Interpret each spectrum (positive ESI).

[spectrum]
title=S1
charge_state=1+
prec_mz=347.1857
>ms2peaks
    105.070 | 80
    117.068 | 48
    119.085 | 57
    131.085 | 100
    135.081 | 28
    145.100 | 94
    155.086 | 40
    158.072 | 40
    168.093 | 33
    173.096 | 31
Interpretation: C20H27O5+; most likely C20H26O5 as [M+H]+. No structure assigned. Class: Prenol lipids. (p = 0.84). It comes off at 9.0 min.
Candidates for C20H26O5 [M+H]+, with the chance of each: Brevilin a, CC=C(C)C(=O)OC1C2C(CC(C)C3C=CC(=O)C31C)OC(=O)C2C, p=50%; C=C(C)C(=O)COC1C2C(CC(C)C3C=CC(=O)C31C)OC(=O)C2C, p=3%; Senecioylplenolin, CC(C)=CC(=O)OC1C2C(CC(C)C3C=CC(=O)C31C)OC(=O)C2C, p=3%; none of these, p=44%
Peak assignments: 173.096: C12H13O+; 168.093: C13H12+•; 158.072: C11H10O+•; 155.086: C12H11+; 145.100: C11H13+; 135.081: C9H11O+; 131.085: C10H11+; 119.085: C9H11+; 105.070: C8H9+

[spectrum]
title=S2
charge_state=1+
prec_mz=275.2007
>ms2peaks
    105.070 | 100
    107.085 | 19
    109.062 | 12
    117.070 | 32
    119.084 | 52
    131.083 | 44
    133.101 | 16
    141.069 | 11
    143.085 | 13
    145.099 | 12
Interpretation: The ion is C18H27O2+. (p = 1.00). It comes off at 9.1 min.
Peak assignments: 143.085: C11H11+; 141.069: C11H9+; 119.084: C9H11+; 117.070: C9H9+; 107.085: C8H11+; 105.070: C8H9+

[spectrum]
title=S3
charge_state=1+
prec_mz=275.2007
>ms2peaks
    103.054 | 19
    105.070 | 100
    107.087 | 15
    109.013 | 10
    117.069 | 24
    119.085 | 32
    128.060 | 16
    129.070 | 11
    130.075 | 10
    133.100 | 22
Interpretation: The ion is C18H27O2+. (p = 1.00). It comes off at 9.1 min.
Peak assignments: 129.070: C10H9+; 119.085: C9H11+; 117.069: C9H9+; 105.070: C8H9+; 103.054: C8H7+

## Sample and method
Sample origin: Oldenlandia diffusa
MS platform: 6545 Q-TOF LC/MS
Preparation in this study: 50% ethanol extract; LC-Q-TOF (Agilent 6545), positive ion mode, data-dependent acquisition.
Study design: Herbal medicine extract of Oldenlandia diffusa (BHSSC) was prepared with 50% ethanol and profiled by LC-Q-TOF in positive ion mode. Five replicate data-dependent acquisition runs are provided with no comparison groups.
This injection: extract: 50% ethanol; material: herbal medicine (traditional Chinese medicine) extract
Title: TCM BHSSC 50% EtOH extract Positive ion data
Tags: TCM, 50% EtOH extract
